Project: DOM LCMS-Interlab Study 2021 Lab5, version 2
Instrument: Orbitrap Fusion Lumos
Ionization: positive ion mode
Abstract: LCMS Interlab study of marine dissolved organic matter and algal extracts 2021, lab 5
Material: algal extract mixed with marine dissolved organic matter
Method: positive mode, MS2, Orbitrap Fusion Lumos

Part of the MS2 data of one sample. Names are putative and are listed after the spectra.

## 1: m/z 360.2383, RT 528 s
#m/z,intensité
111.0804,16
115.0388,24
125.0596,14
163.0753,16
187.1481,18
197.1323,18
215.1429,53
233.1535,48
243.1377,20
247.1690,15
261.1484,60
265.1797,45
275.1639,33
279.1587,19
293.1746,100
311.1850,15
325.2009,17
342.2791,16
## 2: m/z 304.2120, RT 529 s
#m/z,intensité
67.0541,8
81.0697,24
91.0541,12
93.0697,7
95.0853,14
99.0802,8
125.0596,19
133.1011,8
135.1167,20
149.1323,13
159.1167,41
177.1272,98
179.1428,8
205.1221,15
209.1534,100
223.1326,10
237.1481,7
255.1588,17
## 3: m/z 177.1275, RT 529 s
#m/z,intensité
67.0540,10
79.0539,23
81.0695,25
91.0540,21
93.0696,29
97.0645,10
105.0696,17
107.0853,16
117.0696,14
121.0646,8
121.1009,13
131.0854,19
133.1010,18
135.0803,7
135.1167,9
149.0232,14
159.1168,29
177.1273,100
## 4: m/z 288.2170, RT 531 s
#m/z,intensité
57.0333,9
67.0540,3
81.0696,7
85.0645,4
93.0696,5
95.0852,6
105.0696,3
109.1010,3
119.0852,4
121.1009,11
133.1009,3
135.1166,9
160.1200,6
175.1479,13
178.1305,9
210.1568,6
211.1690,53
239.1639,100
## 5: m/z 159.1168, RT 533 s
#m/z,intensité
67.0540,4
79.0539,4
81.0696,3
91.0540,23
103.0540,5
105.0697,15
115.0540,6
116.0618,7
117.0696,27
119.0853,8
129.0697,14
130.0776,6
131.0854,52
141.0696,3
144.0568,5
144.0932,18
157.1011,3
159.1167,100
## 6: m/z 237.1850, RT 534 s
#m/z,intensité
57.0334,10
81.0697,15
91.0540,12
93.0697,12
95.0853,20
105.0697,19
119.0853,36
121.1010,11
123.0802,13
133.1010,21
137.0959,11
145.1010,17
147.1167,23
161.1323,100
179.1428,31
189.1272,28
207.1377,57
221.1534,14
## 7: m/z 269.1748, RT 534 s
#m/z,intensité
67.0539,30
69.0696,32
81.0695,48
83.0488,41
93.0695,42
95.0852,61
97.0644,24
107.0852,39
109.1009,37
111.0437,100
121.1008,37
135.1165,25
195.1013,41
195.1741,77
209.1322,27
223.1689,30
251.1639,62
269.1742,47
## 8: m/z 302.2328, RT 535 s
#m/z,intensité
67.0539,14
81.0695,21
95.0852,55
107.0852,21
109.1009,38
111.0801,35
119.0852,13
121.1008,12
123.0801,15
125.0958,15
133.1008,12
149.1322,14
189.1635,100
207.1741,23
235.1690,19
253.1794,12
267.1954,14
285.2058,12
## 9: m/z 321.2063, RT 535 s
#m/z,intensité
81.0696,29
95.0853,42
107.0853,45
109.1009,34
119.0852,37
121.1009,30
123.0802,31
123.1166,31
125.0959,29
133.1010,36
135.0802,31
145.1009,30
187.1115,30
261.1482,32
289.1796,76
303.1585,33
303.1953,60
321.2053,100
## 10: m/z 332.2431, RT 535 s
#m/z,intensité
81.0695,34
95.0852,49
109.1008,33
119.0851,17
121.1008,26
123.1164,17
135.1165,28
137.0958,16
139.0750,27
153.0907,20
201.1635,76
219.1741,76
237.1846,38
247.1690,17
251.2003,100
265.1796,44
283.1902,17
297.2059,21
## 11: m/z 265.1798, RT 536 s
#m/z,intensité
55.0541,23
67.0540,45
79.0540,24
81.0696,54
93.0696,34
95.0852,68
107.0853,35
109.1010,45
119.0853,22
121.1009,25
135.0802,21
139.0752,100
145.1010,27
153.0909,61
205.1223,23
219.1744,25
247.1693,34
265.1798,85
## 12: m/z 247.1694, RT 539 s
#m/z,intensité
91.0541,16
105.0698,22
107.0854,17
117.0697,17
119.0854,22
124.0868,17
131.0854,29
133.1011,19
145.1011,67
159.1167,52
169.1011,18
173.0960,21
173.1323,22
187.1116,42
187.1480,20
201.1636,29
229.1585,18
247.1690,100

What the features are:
1 (360.2383): C18H34NO6+; most likely C18H30O6 as [M+NH4]+. No structure assigned.
Peak formulas, by exact mass: 111.0804 = C7H11O+; 115.0388 = C5H7O3+; 125.0596 = C7H9O2+; 163.0753 = C10H11O2+; 187.1481 = C14H19+; 197.1323 = C15H17+; 215.1429 = C15H19O+; 233.1535 = C15H21O2+; 243.1377 = C16H19O2+; 247.1690 = C16H23O2+; 261.1484 = C16H21O3+ (C2H13NO3 lost); 265.1797 = C16H25O3+ (C2H9NO3 lost); 275.1639 = C17H23O3+ (CH11NO3 lost); 279.1587 = C16H23O4+ (C2H11NO2 lost); 293.1746 = C17H25O4+ (CH9NO2 lost); 311.1850 = C17H27O5+ (CH7NO lost); 325.2009 = C18H29O5+ (H2O + NH3 lost)
2 (304.2120): The ion is C15H30NO5+.
Peak formulas, by exact mass: 67.0541 = C5H7+; 81.0697 = C6H9+; 91.0541 = C7H7+; 93.0697 = C7H9+; 95.0853 = C7H11+; 99.0802 = C6H11O+; 125.0596 = C7H9O2+; 133.1011 = C10H13+; 135.1167 = C10H15+; 149.1323 = C11H17+; 159.1167 = C12H15+; 177.1272 = C12H17O+; 179.1428 = C12H19O+; 205.1221 = C13H17O2+ (C2H13NO3 lost); 209.1534 = C13H21O2+ (C2H9NO3 lost); 223.1326 = C13H19O3+ (C2H11NO2 lost); 237.1481 = C14H21O3+ (CH9NO2 lost); 255.1588 = C14H23O4+ (CH7NO lost)
3 (177.1275): The ion is C12H17O+.
Peak formulas, by exact mass: 67.0540 = C5H7+; 79.0539 = C6H7+ (C6H10O lost); 81.0695 = C6H9+ (C6H8O lost); 91.0540 = C7H7+ (C5H10O lost); 93.0696 = C7H9+ (C5H8O lost); 97.0645 = C6H9O+ (C6H8 lost); 105.0696 = C8H9+ (C4H8O lost); 107.0853 = C8H11+ (C4H6O lost); 117.0696 = C9H9+ (C3H8O lost); 121.0646 = C8H9O+ (C4H8 lost); 121.1009 = C9H13+ (C3H4O lost); 131.0854 = C10H11+ (C2H6O lost); 133.1010 = C10H13+ (C2H4O lost); 135.0803 = C9H11O+ (C3H6 lost); 135.1167 = C10H15+ (C2H2O lost); 159.1168 = C12H15+ (H2O lost); 177.1273 = precursor
4 (288.2170): C15H30NO4+; most likely C15H26O4 as [M+NH4]+. No structure assigned.
Peak formulas, by exact mass: 57.0333 = C3H5O+; 81.0696 = C6H9+; 93.0696 = C7H9+; 95.0852 = C7H11+; 121.1009 = C9H13+; 135.1166 = C10H15+; 175.1479 = C13H19+; 211.1690 = C13H23O2+ (C2H7NO2 lost); 239.1639 = C14H23O3+ (CH7NO lost)
5 (159.1168): The ion is C12H15+.
Peak formulas, by exact mass: 67.0540 = C5H7+ (C7H8 lost); 79.0539 = C6H7+ (C6H8 lost); 81.0696 = C6H9+ (C6H6 lost); 91.0540 = C7H7+ (C5H8 lost); 103.0540 = C8H7+ (C4H8 lost); 105.0697 = C8H9+ (C4H6 lost); 115.0540 = C9H7+ (C3H8 lost); 116.0618 = C9H8+•; 117.0696 = C9H9+ (C3H6 lost); 119.0853 = C9H11+ (C3H4 lost); 129.0697 = C10H9+ (C2H6 lost); 130.0776 = C10H10+•; 131.0854 = C10H11+ (C2H4 lost); 144.0932 = C11H12+•; 159.1167 = precursor
6 (237.1850): The ion is C15H25O2+. Possibly an in-source product of 10.
Peak formulas, by exact mass: 57.0334 = C3H5O+; 81.0697 = C6H9+; 91.0540 = C7H7+; 93.0697 = C7H9+; 95.0853 = C7H11+; 105.0697 = C8H9+; 119.0853 = C9H11+; 121.1010 = C9H13+; 123.0802 = C8H11O+; 133.1010 = C10H13+; 137.0959 = C9H13O+; 147.1167 = C11H15+ (C4H10O2 lost); 161.1323 = C12H17+ (C3H8O2 lost); 179.1428 = C12H19O+ (C3H6O lost); 189.1272 = C13H17O+ (C2H8O lost); 207.1377 = C13H19O2+ (C2H6 lost); 221.1534 = C14H21O2+ (CH4 lost)
7 (269.1748): The ion is C15H25O4+.
Peak formulas, by exact mass: 67.0539 = C5H7+; 69.0696 = C5H9+; 81.0695 = C6H9+; 83.0488 = C5H7O+; 93.0695 = C7H9+; 95.0852 = C7H11+; 97.0644 = C6H9O+; 107.0852 = C8H11+; 109.1009 = C8H13+; 111.0437 = C6H7O2+; 121.1008 = C9H13+; 135.1165 = C10H15+; 195.1013 = C11H15O3+ (C4H10O lost); 195.1741 = C13H23O+ (C2H2O3 lost); 223.1689 = C14H23O2+ (CH2O2 lost); 251.1639 = C15H23O3+ (H2O lost); 269.1742 = precursor
8 (302.2328): The ion is C16H32NO4+.
Peak formulas, by exact mass: 67.0539 = C5H7+; 81.0695 = C6H9+; 95.0852 = C7H11+; 107.0852 = C8H11+; 109.1009 = C8H13+; 111.0801 = C7H11O+; 119.0852 = C9H11+; 121.1008 = C9H13+; 123.0801 = C8H11O+; 125.0958 = C8H13O+; 133.1008 = C10H13+; 149.1322 = C11H17+; 189.1635 = C14H21+; 207.1741 = C14H23O+ (C2H9NO3 lost); 235.1690 = C15H23O2+ (CH9NO2 lost); 253.1794 = C15H25O3+ (CH7NO lost); 267.1954 = C16H27O3+ (H2O + NH3 lost); 285.2058 = C16H29O4+ (NH3 lost)
9 (321.2063): The ion is C19H29O4+.
Peak formulas, by exact mass: 81.0696 = C6H9+; 95.0853 = C7H11+; 107.0853 = C8H11+; 109.1009 = C8H13+; 119.0852 = C9H11+; 121.1009 = C9H13+; 123.0802 = C8H11O+; 123.1166 = C9H15+; 125.0959 = C8H13O+; 133.1010 = C10H13+; 135.0802 = C9H11O+; 145.1009 = C11H13+; 187.1115 = C13H15O+; 261.1482 = C16H21O3+ (C3H8O lost); 289.1796 = C18H25O3+ (CH4O lost); 303.1953 = C19H27O3+ (H2O lost); 321.2053 = precursor
10 (332.2431): The ion is C17H34NO5+.
Peak formulas, by exact mass: 81.0695 = C6H9+; 95.0852 = C7H11+; 109.1008 = C8H13+; 119.0851 = C9H11+; 121.1008 = C9H13+; 123.1164 = C9H15+; 135.1165 = C10H15+; 137.0958 = C9H13O+; 139.0750 = C8H11O2+; 153.0907 = C9H13O2+; 201.1635 = C15H21+; 219.1741 = C15H23O+; 237.1846 = C15H25O2+ (C2H9NO3 lost); 247.1690 = C16H23O2+ (CH11NO3 lost); 251.2003 = C16H27O2+ (CH7NO3 lost); 265.1796 = C16H25O3+ (CH9NO2 lost); 283.1902 = C16H27O4+ (CH7NO lost); 297.2059 = C17H29O4+ (H2O + NH3 lost)
11 (265.1798): The ion is C16H25O3+.
Peak formulas, by exact mass: 55.0541 = C4H7+; 67.0540 = C5H7+; 79.0540 = C6H7+; 81.0696 = C6H9+; 93.0696 = C7H9+; 95.0852 = C7H11+; 107.0853 = C8H11+; 109.1010 = C8H13+; 119.0853 = C9H11+; 121.1009 = C9H13+; 135.0802 = C9H11O+; 139.0752 = C8H11O2+; 145.1010 = C11H13+; 153.0909 = C9H13O2+; 205.1223 = C13H17O2+ (C3H8O lost); 219.1744 = C15H23O+ (CH2O2 lost); 247.1693 = C16H23O2+ (H2O lost); 265.1798 = precursor
12 (247.1694): The ion is C16H23O2+.
Peak formulas, by exact mass: 91.0541 = C7H7+; 105.0698 = C8H9+; 107.0854 = C8H11+; 117.0697 = C9H9+; 119.0854 = C9H11+; 131.0854 = C10H11+; 133.1011 = C10H13+; 145.1011 = C11H13+; 159.1167 = C12H15+ (C4H8O2 lost); 169.1011 = C13H13+ (C3H10O2 lost); 173.0960 = C12H13O+ (C4H10O lost); 173.1323 = C13H17+ (C3H6O2 lost); 187.1116 = C13H15O+ (C3H8O lost); 187.1480 = C14H19+ (C2H4O2 lost); 201.1636 = C15H21+ (CH2O2 lost); 229.1585 = C16H21O+ (H2O lost); 247.1690 = precursor
